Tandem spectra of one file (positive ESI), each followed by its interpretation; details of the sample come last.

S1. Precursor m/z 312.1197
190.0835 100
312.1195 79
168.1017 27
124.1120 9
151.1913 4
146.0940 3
Benzoylecgonine, CN1C2CCC1C(C(=O)O)C(OC(=O)c1ccccc1)C2; C16H19NO4, [M+Na]+. No standard was run. Likely class: Benzene and substituted derivatives. RT = 576 s.
Ranked candidates for C16H19NO4 [M+Na]+: Benzoylecgonine, CN1C2CCC1C(C(=O)O)C(OC(=O)c1ccccc1)C2, p=93%; none of these, p=7%
Annotated peaks: 312.1195 precursor; 190.0835 C9H13NNaO2+ (C7H6O2 lost); 168.1017 C9H14NO2+ (piece *C1CC2CCC(C1C(=O)O)N2C); 124.1120 C8H14N+ (C8H5NaO4 lost)

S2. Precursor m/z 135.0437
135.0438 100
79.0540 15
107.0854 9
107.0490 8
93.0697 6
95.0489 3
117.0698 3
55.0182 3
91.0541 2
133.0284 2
Ion formula C8H7O2+; adduct and structure open. RT = 583 s.
Annotated peaks: 135.0438 precursor; 107.0490 C7H7O+ (CO lost); 91.0541 C7H7+ (CO2 lost); 79.0540 C6H7+ (C2O2 lost); 55.0182 C3H3O+ (C5H4O lost)

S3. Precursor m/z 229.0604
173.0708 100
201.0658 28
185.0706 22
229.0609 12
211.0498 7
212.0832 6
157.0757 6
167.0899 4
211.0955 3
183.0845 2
C12H9N2O3+; most likely C12H8N2O3 as [M+H]+. No structure assigned. RT = 595 s.
Annotated peaks: 229.0609 precursor; 211.0498 C12H7N2O2+ (H2O lost); 201.0658 C11H9N2O2+ (CO lost); 185.0706 C11H9N2O+ (CO2 lost); 173.0708 C10H9N2O+ (C2O2 lost); 157.0757 C10H9N2+ (C2O3 lost)

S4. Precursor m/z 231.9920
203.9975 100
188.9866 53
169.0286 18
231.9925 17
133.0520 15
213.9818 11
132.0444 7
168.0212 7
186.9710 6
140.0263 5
C9H8Cl2NO2+; most likely C9H7Cl2NO2 as [M+H]+. No structure assigned. RT = 628 s.
Ranked candidates: 5,7-dichloro-6-hydroxy-3,4-dihydro-2H-isoquinolin-1-one, O=C1NCCc2c1cc(Cl)c(O)c2Cl as [M+H]+, p=15%; O=C1NCCc2cc(Cl)c(O)c(Cl)c21 as [M+H]+ (in silico), p=6%; NC(Cc1cc(Cl)c(O)c(Cl)c1)C(=O)O as [M+H-H2O]+, p=4%; none of these, p=75%
Annotated peaks: 231.9925 precursor; 213.9818 C9H6Cl2NO+ (H2O lost); 203.9975 C8H8Cl2NO+ (CO lost); 188.9866 C8H7Cl2O+ (HNCO lost); 186.9710 C8H5Cl2O+ (CH3NO lost); 169.0286 C8H8ClNO+•; 168.0212 C8H7ClNO+ (CHClO lost); 140.0263 C7H7ClN+ (C2HClO2 lost); 133.0520 C8H7NO+•; 132.0444 C8H6NO+ (CH2Cl2O lost)

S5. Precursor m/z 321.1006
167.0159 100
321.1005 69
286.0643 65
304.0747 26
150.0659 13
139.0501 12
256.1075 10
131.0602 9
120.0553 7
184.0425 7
C14H17N4O3S+; most likely C14H16N4O3S as [M+H]+. No structure assigned. RT = 639 s.
Ranked candidates for C14H16N4O3S [M+H]+: Cc1cnc(C(=O)NCCc2ccc(S(N)(=O)=O)cc2)cn1, p=48%; Cc1cncc(C(=O)NCCc2ccc(S(N)(=O)=O)cc2)n1, p=14%; none of these, p=38%
Annotated peaks: 321.1005 precursor; 304.0747 C14H14N3O3S+ (NH3 lost); 286.0643 C14H12N3O2S+ (H2O + NH3 lost); 256.1075 C14H14N3O2+ (H3NOS lost); 184.0425 C8H10NO2S+ (C6H7N3O lost); 167.0159 C8H7O2S+ (C6H10N4O lost); 150.0659 C7H8N3O+ (C7H9NO2S lost); 139.0501 C6H7N2O2+ (C8H10N2OS lost); 131.0602 C8H7N2+ (C6H10N2O3S lost); 120.0553 C6H6N3+

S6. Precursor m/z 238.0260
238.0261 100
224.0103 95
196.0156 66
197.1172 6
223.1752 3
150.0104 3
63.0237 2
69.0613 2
C11H9ClNO3+; most likely C11H8ClNO3 as [M+H]+. No structure assigned. RT = 670 s.
Ranked candidates for C11H8ClNO3 [M+H]+: methyl 1-chloro-4-hydroxyisoquinoline-3-carboxylate, COC(=O)c1nc(Cl)c2ccccc2c1O, p=8%; methyl 3-chloro-4-oxo-1H-quinoline-2-carboxylate, COC(=O)c1[nH]c2ccccc2c(=O)c1Cl, p=6%; COC(=O)c1nc2ccccc2c(Cl)c1O (in silico), p=3%; none of these, p=83%
Annotated peaks: 238.0261 precursor; 224.0103 C10H7ClNO3+ (CH2 lost); 196.0156 C9H7ClNO2+ (C2H2O lost)

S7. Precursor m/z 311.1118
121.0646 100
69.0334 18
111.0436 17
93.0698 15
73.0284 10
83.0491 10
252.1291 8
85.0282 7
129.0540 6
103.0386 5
Ion formula C15H19O7+; adduct and structure open. RT = 718 s.
Annotated peaks: 129.0540 C6H9O3+ (C9H10O4 lost); 121.0646 C8H9O+ (C7H10O6 lost); 111.0436 C6H7O2+; 103.0386 C4H7O3+; 93.0698 C7H9+; 85.0282 C4H5O2+; 83.0491 C5H7O+; 73.0284 C3H5O2+; 69.0334 C4H5O+

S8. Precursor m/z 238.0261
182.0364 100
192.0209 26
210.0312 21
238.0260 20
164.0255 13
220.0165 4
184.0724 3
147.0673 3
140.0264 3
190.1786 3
C11H9ClNO3+; most likely C11H8ClNO3 as [M+H]+. No structure assigned. RT = 731 s.
Annotated peaks: 238.0260 precursor; 220.0165 C11H7ClNO2+ (H2O lost); 210.0312 C10H9ClNO2+ (CO lost); 192.0209 C10H7ClNO+ (CH2O2 lost); 182.0364 C9H9ClNO+ (C2O2 lost); 164.0255 C9H7ClN+ (C2H2O3 lost)

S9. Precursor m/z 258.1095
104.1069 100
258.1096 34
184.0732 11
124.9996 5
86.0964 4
Ion formula C8H21NO6P+; adduct and structure open. RT = 740 s.
Annotated peaks: 258.1096 precursor; 184.0732 C5H15NO4P+ (C3H6O2 lost); 124.9996 C2H6O4P+ (C6H15NO2 lost); 104.1069 C5H14NO+ (C3H7O5P lost); 86.0964 C5H12N+ (C3H9O6P lost)

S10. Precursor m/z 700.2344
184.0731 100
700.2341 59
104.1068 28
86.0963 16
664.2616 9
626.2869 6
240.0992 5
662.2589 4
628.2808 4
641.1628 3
C32H34ClF3N9O4+ fits the precursor and fragments; [M+H]+ of C32H33ClF3N9O4. Structure not assigned. RT = 789 s.
Annotated peaks: 700.2341 precursor; 664.2616 C32H33F3N9O4+ (HCl lost); 104.1068 C5H14NO+; 86.0963 C5H12N+

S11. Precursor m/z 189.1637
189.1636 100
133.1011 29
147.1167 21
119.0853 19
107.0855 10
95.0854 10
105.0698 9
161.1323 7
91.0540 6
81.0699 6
Ion formula C14H21+; adduct and structure open. RT = 802 s.
Annotated peaks: 189.1636 precursor; 161.1323 C12H17+ (C2H4 lost); 147.1167 C11H15+ (C3H6 lost); 133.1011 C10H13+ (C4H8 lost); 119.0853 C9H11+ (C5H10 lost); 107.0855 C8H11+ (C6H10 lost); 105.0698 C8H9+ (C6H12 lost); 95.0854 C7H11+ (C7H10 lost); 91.0540 C7H7+ (C7H14 lost); 81.0699 C6H9+ (C8H12 lost)

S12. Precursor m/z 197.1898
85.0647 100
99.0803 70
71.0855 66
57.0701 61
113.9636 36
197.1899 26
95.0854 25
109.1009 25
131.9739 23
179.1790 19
Ion formula C13H25O+; adduct and structure open. RT = 802 s.
Annotated peaks: 197.1899 precursor; 179.1790 C13H23+ (H2O lost); 109.1009 C8H13+ (C5H12O lost); 99.0803 C6H11O+ (C7H14 lost); 95.0854 C7H11+ (C6H14O lost); 85.0647 C5H9O+ (C8H16 lost); 71.0855 C5H11+ (C8H14O lost); 57.0701 C4H9+ (C9H16O lost)

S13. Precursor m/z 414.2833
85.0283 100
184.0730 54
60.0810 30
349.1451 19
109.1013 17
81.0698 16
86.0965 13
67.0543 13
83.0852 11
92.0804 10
Fragments are those of a acylcarnitine. Mass fits CAR 15:2;O2, C22H39NO6, as [M+H]+. RT = 809 s.
Annotated peaks: 184.0730 C9H12O4+•; 109.1013 C8H13+; 86.0965 C5H12N+; 85.0283 C4H5O2+; 83.0852 C6H11+; 81.0698 C6H9+; 67.0543 C5H7+; 60.0810 C3H10N+

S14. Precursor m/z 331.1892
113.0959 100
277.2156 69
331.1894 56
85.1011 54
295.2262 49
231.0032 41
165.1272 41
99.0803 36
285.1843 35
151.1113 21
Ion formula C20H27O4+; adduct and structure open. RT = 817 s.
Annotated peaks: 331.1894 precursor; 285.1843 C19H25O2+ (CH2O2 lost); 165.1272 C11H17O+ (C9H10O3 lost); 151.1113 C10H15O+ (C10H12O3 lost); 113.0959 C7H13O+; 99.0803 C6H11O+; 85.1011 C6H13+

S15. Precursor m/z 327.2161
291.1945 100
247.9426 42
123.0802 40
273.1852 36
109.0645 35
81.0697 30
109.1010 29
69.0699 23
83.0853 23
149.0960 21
Ion formula C18H31O5+; adduct and structure open. RT = 820 s.
Annotated peaks: 291.1945 C18H27O3+ (2 H2O lost); 273.1852 C18H25O2+ (3 H2O lost); 149.0960 C10H13O+ (C8H18O4 lost); 123.0802 C8H11O+; 109.1010 C8H13+; 109.0645 C7H9O+; 83.0853 C6H11+; 81.0697 C6H9+; 69.0699 C5H9+

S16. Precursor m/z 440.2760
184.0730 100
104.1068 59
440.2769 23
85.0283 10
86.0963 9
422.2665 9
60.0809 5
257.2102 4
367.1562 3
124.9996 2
Lipid: LPC 12:0 (C20H42NO7P, [M+H]+). RT = 820 s.
Annotated peaks: 440.2769 precursor; 422.2665 C20H41NO6P+ (H2O lost); 257.2102 C15H29O3+ (C5H14NO4P lost); 184.0730 C5H15NO4P+; 104.1068 C5H14NO+; 86.0963 C5H12N+; 85.0283 C4H5O2+; 60.0809 C3H10N+

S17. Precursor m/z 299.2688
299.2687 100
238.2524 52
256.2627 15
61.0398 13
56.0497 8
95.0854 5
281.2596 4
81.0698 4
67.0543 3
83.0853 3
Ion formula C17H35N2O2+; adduct and structure open. RT = 820 s.
Annotated peaks: 299.2687 precursor; 256.2627 C16H34NO+ (HNCO lost); 238.2524 C16H32N+ (CH3NO2 lost); 95.0854 C7H11+; 83.0853 C6H11+; 81.0698 C6H9+; 67.0543 C5H7+; 56.0497 C3H6N+

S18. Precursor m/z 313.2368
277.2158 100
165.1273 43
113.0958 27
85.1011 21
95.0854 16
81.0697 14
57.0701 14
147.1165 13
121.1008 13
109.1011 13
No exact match. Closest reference: FA 18:2;O3 ([M+H-H2O]+ 311.2217), shifted by +2.0157 (+H2). That gives C18H33O4+. Most simply two more hydrogens (a reduced form), position undetermined. The link is tentative. RT = 820 s.
Annotated peaks: 277.2158 C18H29O2+ (2 H2O lost); 165.1273 C11H17O+ (C7H16O3 lost); 147.1165 C11H15+ (C7H18O4 lost); 121.1008 C9H13+ (C9H20O4 lost); 113.0958 C7H13O+; 109.1011 C8H13+; 95.0854 C7H11+; 85.1011 C6H13+; 81.0697 C6H9+; 57.0701 C4H9+

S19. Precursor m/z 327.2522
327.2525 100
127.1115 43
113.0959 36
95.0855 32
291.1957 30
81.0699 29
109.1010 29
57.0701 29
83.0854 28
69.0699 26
Ion formula C19H35O4+; adduct and structure open. RT = 822 s.
Annotated peaks: 327.2525 precursor; 127.1115 C8H15O+; 113.0959 C7H13O+; 109.1010 C8H13+; 95.0855 C7H11+; 83.0854 C6H11+; 81.0699 C6H9+; 69.0699 C5H9+; 57.0701 C4H9+

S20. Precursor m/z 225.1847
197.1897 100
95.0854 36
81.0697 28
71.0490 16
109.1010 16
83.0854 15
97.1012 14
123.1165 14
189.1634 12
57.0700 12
Ion formula C14H25O2+; adduct and structure open. RT = 824 s.
Annotated peaks: 197.1897 C13H25O+ (CO lost); 189.1634 C14H21+ (2 H2O lost); 123.1165 C9H15+ (C5H10O2 lost); 109.1010 C8H13+ (C6H12O2 lost); 97.1012 C7H13+ (C7H12O2 lost); 95.0854 C7H11+ (C7H14O2 lost); 83.0854 C6H11+ (C8H14O2 lost); 81.0697 C6H9+ (C8H16O2 lost); 71.0490 C4H7O+ (C10H18O lost); 57.0700 C4H9+ (C10H16O2 lost)

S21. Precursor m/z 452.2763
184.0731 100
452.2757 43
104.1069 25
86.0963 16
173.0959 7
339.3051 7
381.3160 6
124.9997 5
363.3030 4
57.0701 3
Fragments are those of a lysophosphatidylcholine. Mass fits LPC 13:1, C21H42NO7P, as [M+H]+. RT = 824 s.
Annotated peaks: 452.2757 precursor; 184.0731 C5H15NO4P+; 173.0959 C12H13O+; 124.9997 C2H6O4P+; 104.1069 C5H14NO+; 86.0963 C5H12N+

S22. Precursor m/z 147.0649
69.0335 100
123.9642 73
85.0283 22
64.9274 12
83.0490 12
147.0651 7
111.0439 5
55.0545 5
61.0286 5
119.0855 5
Ion formula C6H11O4+; adduct and structure open. RT = 829 s.
Ranked candidates: Isosorbide, OC1COC2C(O)COC12 as [M+H]+, p=21%; 1,5-anhydro-glucitol, OCC1OCC(O)C(O)C1O as [M+H-H2O]+, p=8%; Arabino-2-deoxyhexose, OCC1OC(O)CC(O)C1O as [M+H-H2O]+, p=7%; 2-[(1R)-1,2-dihydroxyethyl]oxolane-3,4-diol, OCC(O)C1OCC(O)C1O as [M+H-H2O]+, p=5%; 5-[(1R)-1,2-dihydroxyethyl]oxolane-2,4-diol, OCC(O)C1OC(O)CC1O as [M+H-H2O]+, p=3%; none of these, p=56%
Annotated peaks: 147.0651 precursor; 111.0439 C6H7O2+ (2 H2O lost); 85.0283 C4H5O2+ (C2H6O2 lost); 83.0490 C5H7O+ (CH2O2 + H2O lost); 69.0335 C4H5O+ (C2H6O3 lost); 61.0286 C2H5O2+ (C4H6O2 lost); 55.0545 C4H7+ (C2H4O4 lost)

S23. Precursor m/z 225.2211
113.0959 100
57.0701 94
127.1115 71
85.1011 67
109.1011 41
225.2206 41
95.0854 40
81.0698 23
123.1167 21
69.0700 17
Ion formula C15H29O+; adduct and structure open. RT = 834 s.
Annotated peaks: 225.2206 precursor; 127.1115 C8H15O+ (C7H14 lost); 123.1167 C9H15+ (C6H14O lost); 113.0959 C7H13O+ (C8H16 lost); 109.1011 C8H13+ (C7H16O lost); 95.0854 C7H11+ (C8H18O lost); 85.1011 C6H13+ (C9H16O lost); 81.0698 C6H9+ (C9H20O lost); 69.0700 C5H9+ (C10H20O lost); 57.0701 C4H9+ (C11H20O lost)

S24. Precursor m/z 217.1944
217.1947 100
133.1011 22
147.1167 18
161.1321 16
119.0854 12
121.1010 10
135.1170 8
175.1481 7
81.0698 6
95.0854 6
Ion formula C16H25+; adduct and structure open. RT = 835 s.
Annotated peaks: 217.1947 precursor; 175.1481 C13H19+ (C3H6 lost); 161.1321 C12H17+ (C4H8 lost); 147.1167 C11H15+ (C5H10 lost); 135.1170 C10H15+ (C6H10 lost); 133.1011 C10H13+ (C6H12 lost); 121.1010 C9H13+ (C7H12 lost); 119.0854 C9H11+ (C7H14 lost); 95.0854 C7H11+ (C9H14 lost); 81.0698 C6H9+ (C10H16 lost)

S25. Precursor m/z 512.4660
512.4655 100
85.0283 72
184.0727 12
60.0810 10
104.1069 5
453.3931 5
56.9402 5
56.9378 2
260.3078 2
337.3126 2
acylcarnitine; CAR 24:0; C31H61NO4; [M+H]+. The spectrum gives chain length, not branching or attachment site. RT = 877 s.
Annotated peaks: 512.4655 precursor; 453.3931 C28H53O4+ (C3H9N lost); 104.1069 C5H14NO+; 85.0283 C4H5O2+; 60.0810 C3H10N+

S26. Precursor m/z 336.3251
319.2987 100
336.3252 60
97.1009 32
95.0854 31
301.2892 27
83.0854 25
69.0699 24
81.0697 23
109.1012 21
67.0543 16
Ion formula C22H42NO+; adduct and structure open. RT = 974 s.
Annotated peaks: 336.3252 precursor; 319.2987 C22H39O+ (NH3 lost); 301.2892 C22H37+ (H2O + NH3 lost); 109.1012 C8H13+; 97.1009 C7H13+; 95.0854 C7H11+; 83.0854 C6H11+; 81.0697 C6H9+; 69.0699 C5H9+; 67.0543 C5H7+

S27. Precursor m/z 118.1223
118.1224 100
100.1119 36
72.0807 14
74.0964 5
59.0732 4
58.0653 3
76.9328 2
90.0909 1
[M+H]+ of C6H15NO: N,N-Diethylethanolamine, CCN(CC)CCO, or an isomer much like it. Likely class: Organonitrogen compounds. RT = 1080 s.
Ranked candidates for C6H15NO [M+H]+: N,N-Diethylethanolamine, CCN(CC)CCO, p=45%; none of these, p=55%
Annotated peaks: 118.1224 precursor; 100.1119 C6H14N+ (H2O lost); 74.0964 C4H12N+ (C2H4O lost); 72.0807 C4H10N+ (C2H6O lost); 58.0653 C3H8N+ (C3H8O lost)

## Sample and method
Species: Homo sapiens
Material: plasma
Method: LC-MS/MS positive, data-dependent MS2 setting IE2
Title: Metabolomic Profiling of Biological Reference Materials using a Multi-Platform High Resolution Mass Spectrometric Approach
